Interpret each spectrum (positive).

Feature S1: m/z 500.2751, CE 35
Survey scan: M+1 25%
{"msms": [[79.055, 12, "C6H7+"], [81.070, 11, "C6H9+"], [91.055, 17, "C7H7+"], [93.070, 16, "C7H9+"], [95.086, 13, "C7H11+"], [105.070, 9, "C8H9+"], [107.086, 8, "C8H11+"], [119.085, 12, "C9H11+"], [131.085, 9, "C10H11+"], [359.257, 100, "C23H35O3+"]]}
Call: lysophosphatidylethanolamine; LPE 20:5; C25H42NO7P; [M+H]+. Elutes at 203 s.

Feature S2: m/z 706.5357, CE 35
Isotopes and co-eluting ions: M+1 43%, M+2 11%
{"msms": [[60.081, 4, "C3H10N+"], [86.097, 17, "C5H12N+"], [91.862, 4], [125.000, 10, "C2H6O4P+"], [184.073, 100, "C5H15NO4P+"], [706.533, 3, "C38H77NO8P+ (precursor)"]]}
Call: [M+H]+ of PC 30:0, C38H76NO8P (rule-based lipid annotation). Elutes at 204 s.

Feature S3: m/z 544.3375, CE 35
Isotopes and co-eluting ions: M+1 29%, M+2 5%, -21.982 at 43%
{"msms": [[60.081, 3], [86.097, 14, "C5H12N+"], [104.107, 2], [125.000, 6, "C2H6O4P+"], [184.073, 100, "C5H15NO4P+"], [544.338, 2, "C28H51NO7P+ (precursor)"]]}
Call: Level 3: LPC 20:4 | C28H50NO7P | [M+H]+. Elutes at 209 s.

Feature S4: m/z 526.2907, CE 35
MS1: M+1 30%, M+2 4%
{"msms": [[67.055, 21, "C5H7+"], [79.055, 17, "C6H7+"], [81.070, 16, "C6H9+"], [91.055, 21, "C7H7+"], [93.070, 20, "C7H9+"], [95.086, 10, "C7H11+"], [105.070, 13, "C8H9+"], [119.085, 10, "C9H11+"], [131.085, 9, "C10H11+"], [385.272, 100]]}
Call: Fragments are those of a lysophosphatidylethanolamine. Mass fits LPE 22:6, C27H44NO7P, as [M+H]+. Elutes at 210 s.

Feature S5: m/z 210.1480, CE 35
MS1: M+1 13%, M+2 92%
{"msms": [[59.050, 7, "C3H7O+"], [60.081, 8, "C3H10N+"], [87.044, 7, "C4H7O2+"], [91.054, 11, "C7H7+"], [95.049, 5, "C6H7O+"], [106.086, 7, "C4H12NO2+"], [119.049, 12], [151.075, 100, "C9H11O2+ (C3H9N lost)"], [193.133, 4], [210.148, 75, "C12H20NO2+ (precursor)"]]}
Call: Ion formula C12H20NO2+; adduct and structure open. Likely class: Phenols. Elutes at 212 s.

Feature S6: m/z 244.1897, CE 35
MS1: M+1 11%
{"msms": [[69.070, 4, "C5H9+"], [70.066, 4, "C4H8N+"], [88.076, 14, "C4H10NO+"], [97.101, 3, "C7H13+"], [105.070, 2, "C8H9+"], [109.987, 2], [148.185, 2], [196.095, 2], [226.179, 8, "C13H24NO2+ (H2O lost)"], [244.190, 100, "C13H26NO3+ (precursor)"]]}
Call: Ion formula C13H26NO3+; adduct and structure open. Elutes at 213 s.

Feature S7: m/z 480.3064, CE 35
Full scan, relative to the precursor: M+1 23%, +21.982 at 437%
{"msms": [[55.055, 7, "C4H7+"], [57.070, 8, "C4H9+"], [69.070, 12, "C5H9+"], [81.070, 10, "C6H9+"], [83.086, 15, "C6H11+"], [91.864, 8], [95.086, 7, "C7H11+"], [97.101, 14, "C7H13+"], [121.101, 8, "C9H13+"], [339.288, 100, "C21H39O3+"]]}
Call: Level 3: LPE 18:1 | C23H46NO7P | [M+H]+. Elutes at 214 s.

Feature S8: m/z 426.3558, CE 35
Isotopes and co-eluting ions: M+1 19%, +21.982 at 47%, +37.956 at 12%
{"msms": [[60.081, 11, "C3H10N+"], [69.070, 3], [83.086, 3], [85.029, 100, "C4H5O2+"], [91.861, 5], [291.040, 2], [383.154, 2], [426.356, 43, "C25H48NO4+ (precursor)"]]}
Call: Ion formula C25H48NO4+; adduct and structure open. Likely class: Fatty Acyls. Elutes at 214 s.

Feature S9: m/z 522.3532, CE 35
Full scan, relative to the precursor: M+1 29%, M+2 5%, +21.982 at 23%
{"msms": [[60.081, 4, "C3H10N+"], [86.097, 21, "C5H12N+"], [104.107, 9, "C5H14NO+"], [125.000, 11, "C2H6O4P+"], [184.073, 100, "C5H15NO4P+"], [522.354, 5, "C26H53NO7P+ (precursor)"]]}
Call: LPC 18:1, C26H52NO7P, [M+H]+; lysophosphatidylcholine by its class-specific fragments. Elutes at 222 s.

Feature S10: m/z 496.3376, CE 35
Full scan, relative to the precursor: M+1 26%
{"msms": [[60.081, 4, "C3H10N+"], [86.097, 20, "C5H12N+"], [104.107, 9, "C5H14NO+"], [125.000, 10, "C2H6O4P+"], [184.073, 100, "C5H15NO4P+"], [496.338, 5, "C24H51NO7P+ (precursor)"]]}
Call: Fragments are those of a lysophosphatidylcholine. Mass fits LPC 16:0, C24H50NO7P, as [M+H]+. Elutes at 223 s.

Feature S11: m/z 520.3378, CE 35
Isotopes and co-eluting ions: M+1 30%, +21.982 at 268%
{"msms": [[86.097, 21, "C5H12N+"], [104.107, 17, "C5H14NO+"], [125.000, 10, "C2H6O4P+"], [184.073, 100, "C5H15NO4P+"], [520.338, 11, "C26H51NO7P+ (precursor)"]]}
Call: lysophosphatidylcholine; LPC 18:2; C26H50NO7P; [M+H]+. The chain is known only by its carbons and double bonds. Elutes at 229 s.

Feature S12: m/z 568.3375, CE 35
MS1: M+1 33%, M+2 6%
{"msms": [[60.081, 7, "C3H10N+"], [86.097, 28, "C5H12N+"], [104.107, 25, "C5H14NO+"], [125.000, 13, "C2H6O4P+"], [184.073, 100, "C5H15NO4P+"], [568.338, 5, "C30H51NO7P+ (precursor)"]]}
Call: Fragments are those of a lysophosphatidylcholine. Mass fits LPC 22:6, C30H50NO7P, as [M+H]+. Elutes at 229 s.

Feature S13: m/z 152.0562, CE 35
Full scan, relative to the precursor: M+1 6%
{"msms": [[109.051, 2, "C4H5N4+ (HNCO lost)"], [110.035, 5, "C4H4N3O+ (CH2N2 lost)"], [128.045, 4], [134.046, 1, "C5H4N5+ (H2O lost)"], [135.030, 4, "C5H3N4O+ (NH3 lost)"], [152.056, 100, "C5H6N5O+ (precursor)"]]}
Call: Putatively guanine (C5H5N5O, [M+H]+): Nc1nc(=O)c2[nH]cnc2[nH]1. Belongs to Organoheterocyclic compounds / Imidazopyrimidines. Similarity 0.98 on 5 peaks. Elutes at 230 s.

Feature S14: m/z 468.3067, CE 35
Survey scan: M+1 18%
{"msms": [[60.081, 8, "C3H10N+"], [86.097, 28, "C5H12N+"], [104.107, 19, "C5H14NO+"], [125.000, 16, "C2H6O4P+"], [184.073, 100, "C5H15NO4P+"], [468.306, 6, "C22H47NO7P+ (precursor)"]]}
Call: [M+H]+ of LPC 14:0, C22H46NO7P (rule-based lipid annotation). Elutes at 231 s.

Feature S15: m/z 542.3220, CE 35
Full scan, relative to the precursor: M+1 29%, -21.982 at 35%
{"msms": [[60.081, 6, "C3H10N+"], [86.097, 23, "C5H12N+"], [104.107, 24, "C5H14NO+"], [125.000, 11, "C2H6O4P+"], [184.073, 100, "C5H15NO4P+"], [524.311, 2], [542.322, 9, "C28H49NO7P+ (precursor)"]]}
Call: lysophosphatidylcholine; LPC 20:5; C28H48NO7P; [M+H]+. Elutes at 235 s.

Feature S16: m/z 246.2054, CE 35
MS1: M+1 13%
{"msms": [[62.061, 6, "C2H8NO+"], [73.029, 9, "C3H5O2+"], [84.081, 2, "C5H10N+"], [85.065, 5, "C5H9O+"], [91.862, 3], [102.091, 28, "C5H12NO+"], [106.086, 18, "C4H12NO2+"], [123.117, 4, "C9H15+"], [146.117, 23, "C7H16NO2+"], [246.206, 100, "C13H28NO3+ (precursor)"]]}
Call: Likely formula C13H27NO3 ([M+H]+, ion C13H28NO3+). Elutes at 242 s.
Chance of each structure for C13H27NO3 [M+H]+: CC1(C)CC(O)CC(C)(C)N1CCOCCO (in silico): 0.18; CC1(C)CC(OCCO)CC(C)(C)N1CCO: 0.05; CC(C)(O)CON1C(C)(C)CC(O)CC1(C)C: 0.03; not listed: 0.74

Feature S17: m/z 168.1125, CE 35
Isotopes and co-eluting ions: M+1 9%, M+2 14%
{"msms": [[59.061, 24, "C2H7N2+"], [74.097, 11, "C4H12N+ (C4H2N2O lost)"], [86.032, 3], [89.060, 14], [109.076, 4, "C6H9N2+ (C2H5NO lost)"], [111.092, 9, "C6H11N2+ (C2H3NO lost)"], [123.091, 67, "C7H11N2+ (CH3NO lost)"], [140.118, 100, "C7H14N3+ (CO lost)"], [151.096, 8], [168.113, 45, "C8H14N3O+ (precursor)"]]}
Call: Ion formula C8H14N3O+; adduct and structure open. Elutes at 242 s.

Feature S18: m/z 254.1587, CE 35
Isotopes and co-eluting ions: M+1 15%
{"msms": [[57.034, 11, "C3H5O+"], [70.066, 17, "C4H8N+"], [87.044, 8, "C4H7O2+"], [88.076, 42, "C4H10NO+"], [91.863, 10], [101.060, 13, "C5H9O2+"], [106.086, 100, "C4H12NO2+"], [118.086, 52, "C5H12NO2+"], [150.112, 11, "C6H16NO3+"], [254.159, 90, "C10H24NO6+ (precursor)"]]}
Call: Ion formula C10H24NO6+; adduct and structure open. Elutes at 249 s.

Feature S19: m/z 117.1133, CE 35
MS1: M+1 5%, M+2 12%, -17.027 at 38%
{"msms": [[54.957, 2], [58.066, 3], [59.061, 100, "C2H7N2+ (C2H6N2 lost)"], [72.045, 4], [72.081, 17], [74.097, 4], [91.861, 2], [91.863, 2], [100.112, 43], [117.110, 3]]}
Call: Ion formula C4H13N4+; adduct and structure open. Likely class: Organonitrogen compounds. Elutes at 252 s.

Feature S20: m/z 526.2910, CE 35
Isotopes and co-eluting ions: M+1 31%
{"msms": [[67.055, 89, "C5H7+"], [79.055, 57, "C6H7+"], [81.070, 57, "C6H9+"], [91.055, 100, "C7H7+"], [93.070, 67, "C7H9+"], [95.086, 31, "C7H11+"], [105.070, 47, "C8H9+"], [119.085, 28, "C9H11+"], [131.085, 31, "C10H11+"], [385.272, 97, "C25H37O3+"]]}
Call: Level 3: LPE 22:6 | C27H44NO7P | [M+H]+. Elutes at 290 s.

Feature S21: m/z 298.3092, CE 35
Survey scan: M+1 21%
{"msms": [[55.055, 3, "C4H7+"], [57.070, 5, "C4H9+"], [60.081, 16, "C3H10N+"], [67.055, 3, "C5H7+"], [71.086, 3, "C5H11+"], [81.070, 3, "C6H9+"], [91.861, 3], [95.086, 5, "C7H11+"], [239.236, 5, "C16H31O+ (C3H9N lost)"], [298.309, 100, "C19H40NO+ (precursor)"]]}
Call: Ion formula C19H40NO+; adduct and structure open. Elutes at 890 s.

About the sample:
Mass spectrometer: Thermo Q Exactive Orbitrap
Run type: pooled QC
Sample metadata: material: Eye tissue; chromatography: HILIC; Thermo Accucore Amide HILIC (150 x 2.1mm, 2.6um)
Title: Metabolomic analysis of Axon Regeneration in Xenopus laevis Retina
